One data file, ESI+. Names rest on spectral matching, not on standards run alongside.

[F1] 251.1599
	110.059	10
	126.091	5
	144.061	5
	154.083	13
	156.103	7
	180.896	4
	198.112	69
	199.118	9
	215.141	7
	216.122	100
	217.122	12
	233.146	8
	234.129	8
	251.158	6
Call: Likely formula C10H22N2O5 ([M+H]+, ion C10H23N2O5+). (p = 0.96). RT = 1.2 min.
Possible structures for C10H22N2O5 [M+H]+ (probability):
- 10% NCCCCNCC(=O)C(O)C(O)C(O)CO (in silico)
- 6% NCCCCNCC1(O)OCC(O)C(O)C1O (in silico)
- 4% NCCCCNC(C=O)C(O)C(O)C(O)CO (in silico)
- 80% none of these
Fragment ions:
- m/z 251.158 C10H23N2O5+ precursor
- m/z 216.122 C10H18NO4+ loss of H2O + NH3
- m/z 215.141 C10H19N2O3+ loss of 2 H2O
- m/z 198.112 C10H16NO3+ loss of 2 H2O + NH3
- m/z 156.103 C8H14NO2+ loss of C2H9NO3
- m/z 126.091 C7H12NO+
- m/z 110.059 C6H8NO+

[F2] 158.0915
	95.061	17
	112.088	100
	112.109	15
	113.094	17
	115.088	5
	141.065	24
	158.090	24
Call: Likely formula C6H11N3O2 ([M+H]+, ion C6H12N3O2+). (p = 0.95). RT = 2.6 min.
Possible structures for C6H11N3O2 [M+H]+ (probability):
- 44% 2-amino-5-(cyanoamino)pentanoic acid, N#CNCCCC(N)C(=O)O
- 8% 2-amino-3-(2,3-dihydro-1H-imidazol-4-yl)propanoic acid, NC(CC1=CNCN1)C(=O)O
- 48% none of these
Fragment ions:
- m/z 141.065 C6H9N2O2+ loss of NH3
- m/z 115.088 C5H11N2O+ loss of HNCO
- m/z 112.088 C5H10N3+ loss of CH2O2
- m/z 95.061 C5H7N2+ loss of CH5NO2

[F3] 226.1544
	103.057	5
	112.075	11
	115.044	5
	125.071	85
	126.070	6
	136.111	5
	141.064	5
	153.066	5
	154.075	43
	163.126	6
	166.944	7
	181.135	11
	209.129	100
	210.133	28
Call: Likely formula C11H19N3O2 ([M+H]+, ion C11H20N3O2+). Likely class: Carboxylic acids and derivatives. (p = 0.86). RT = 3.4 min.
Possible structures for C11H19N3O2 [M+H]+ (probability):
- 39% NCCCCC1NC(=O)C2CCCN2C1=O
- 61% none of these
Fragment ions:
- m/z 209.129 C11H17N2O2+ loss of NH3
- m/z 181.135 C10H17N2O+ loss of CH3NO
- m/z 153.066 C7H9N2O2+ loss of C4H11N
- m/z 136.111 C9H14N+ loss of C2H6N2O2
- m/z 125.071 C6H9N2O+
- m/z 112.075 C6H10NO+

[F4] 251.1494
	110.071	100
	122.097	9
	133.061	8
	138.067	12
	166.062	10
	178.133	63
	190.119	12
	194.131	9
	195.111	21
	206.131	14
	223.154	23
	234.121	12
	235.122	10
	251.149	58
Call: Ion formula probably C12H19N4O2+. Likely class: Carboxylic acids and derivatives. (p = 0.60). RT = 5.3 min.
Possible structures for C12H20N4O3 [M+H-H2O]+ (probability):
- 14% Histidinyl-Leucine, CC(C)CC(NC(=O)C(N)Cc1c[nH]cn1)C(=O)O
- 86% none of these
Fragment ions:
- m/z 251.149 C12H19N4O2+ precursor
- m/z 235.122 C11H15N4O2+ loss of CH4
- m/z 223.154 C11H19N4O+ loss of CO
- m/z 206.131 C11H16N3O+ loss of CH3NO
- m/z 195.111 C10H15N2O2+ loss of C2H4N2
- m/z 178.133 C10H16N3+ loss of C2H3NO2
- m/z 166.062 C7H8N3O2+ loss of C5H11N
- m/z 138.067 C6H8N3O+
- m/z 122.097 C8H12N+
- m/z 110.071 C5H8N3+

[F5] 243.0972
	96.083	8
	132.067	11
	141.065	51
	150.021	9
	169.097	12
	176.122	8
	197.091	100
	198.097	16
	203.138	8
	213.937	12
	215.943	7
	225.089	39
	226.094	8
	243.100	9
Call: Likely formula C10H14N2O5 ([M+H]+, ion C10H15N2O5+). (p = 0.92). RT = 6.6 min.
Possible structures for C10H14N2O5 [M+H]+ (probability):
- 13% O=C(O)CCC1NC(=O)C2CC(O)CN2C1=O (in silico)
- 3% O=C(O)C(O)CC1NC(=O)C2CCCN2C1=O (in silico)
- 84% none of these
Fragment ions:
- m/z 243.100 C10H15N2O5+ precursor
- m/z 225.089 C10H13N2O4+ loss of H2O
- m/z 197.091 C9H13N2O3+ loss of CH2O2
- m/z 169.097 C8H13N2O2+ loss of C2H2O3
- m/z 141.065 C6H9N2O2+
- m/z 132.067 C5H10NO3+
- m/z 96.083 C6H10N+

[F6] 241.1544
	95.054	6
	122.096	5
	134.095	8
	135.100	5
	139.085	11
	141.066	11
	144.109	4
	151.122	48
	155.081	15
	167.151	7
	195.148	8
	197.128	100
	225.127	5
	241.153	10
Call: Ion formula probably C12H21N2O3+. (p = 0.63). RT = 8.6 min.
Fragment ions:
- m/z 241.153 C12H21N2O3+ precursor
- m/z 197.128 C10H17N2O2+ loss of C2H4O
- m/z 195.148 C11H19N2O+ loss of CH2O2
- m/z 155.081 C7H11N2O2+ loss of C5H10O
- m/z 151.122 C9H15N2+ loss of C3H6O3
- m/z 141.066 C6H9N2O2+
- m/z 139.085 C7H11N2O+
- m/z 134.095 C9H12N+
- m/z 122.096 C8H12N+

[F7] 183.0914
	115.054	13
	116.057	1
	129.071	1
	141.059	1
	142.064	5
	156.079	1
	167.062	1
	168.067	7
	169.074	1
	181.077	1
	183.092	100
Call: C12H10N2, seen as [M+H]+. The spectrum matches Harman, Cc1nccc2c1[nH]c1ccccc12 (MSI level 2). Compound class: Harmala alkaloids. RT = 8.7 min.
Fragment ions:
- m/z 183.092 C12H11N2+ precursor
- m/z 156.079 C11H10N+ loss of HCN
- m/z 142.064 C10H8N+ loss of C2H3N
- m/z 129.071 C10H9+ loss of C2H2N2
- m/z 115.054 C9H7+ loss of C3H4N2

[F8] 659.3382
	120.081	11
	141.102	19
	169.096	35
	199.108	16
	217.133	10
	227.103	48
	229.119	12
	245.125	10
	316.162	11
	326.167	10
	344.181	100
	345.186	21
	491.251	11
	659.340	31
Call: Likely formula C32H46N6O9 ([M+H]+, ion C32H47N6O9+). Likely class: Carboxylic acids and derivatives. (p = 0.96). RT = 8.8 min.
Possible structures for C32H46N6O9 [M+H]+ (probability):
- 23% CC(N)C(=O)N1CCCC1C(=O)NC(Cc1ccccc1)C(=O)N1CCCC1C(=O)NC(CCC(=O)O)C(=O)NC(C(=O)O)C(C)C (in silico)
- 77% none of these
Fragment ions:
- m/z 659.340 C32H47N6O9+ precursor
- m/z 245.125 C9H17N4O4+
- m/z 217.133 C13H17N2O+
- m/z 199.108 C9H15N2O3+
- m/z 141.102 C7H13N2O+
- m/z 120.081 C8H10N+

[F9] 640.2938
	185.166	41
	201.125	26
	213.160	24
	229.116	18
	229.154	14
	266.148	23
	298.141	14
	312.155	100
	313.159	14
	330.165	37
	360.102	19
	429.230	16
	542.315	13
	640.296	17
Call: Likely formula C25H46N5O12P ([M+H]+, ion C25H47N5O12P+). (p = 0.91). RT = 9.3 min.
Fragment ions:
- m/z 640.296 C25H47N5O12P+ precursor
- m/z 542.315 C25H44N5O8+ loss of H3PO4
- m/z 229.154 C11H21N2O3+
- m/z 213.160 C11H21N2O2+
- m/z 185.166 C10H21N2O+

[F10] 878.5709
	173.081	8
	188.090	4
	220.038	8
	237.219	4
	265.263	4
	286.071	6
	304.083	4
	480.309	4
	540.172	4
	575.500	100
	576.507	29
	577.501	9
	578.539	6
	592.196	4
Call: Likely formula C45H84NO13P ([M+H]+, ion C45H85NO13P+). Likely class: Glycerophospholipids. (p = 0.92). RT = 11.1 min.
Possible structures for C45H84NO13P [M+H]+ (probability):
- 30% CCCCCC=CCC=CCCCCCCCC(=O)OC(COC(=O)CCCCCCCCCCCCCCC)COP(=O)(O)OCCNCC1(O)OCC(O)C(O)C1O
- 70% none of these
Fragment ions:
- m/z 576.507 C33H71NO4P+
- m/z 304.083 C15H14NO6+
- m/z 188.090 C8H14NO4+
- m/z 173.081 C8H13O4+

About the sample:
Species named by the depositors: Colostethus panamansis
Acquired on: maXis
Setting: dorsal skin
Extract: ethyl acetate
Medium: R2A broth
Dataset: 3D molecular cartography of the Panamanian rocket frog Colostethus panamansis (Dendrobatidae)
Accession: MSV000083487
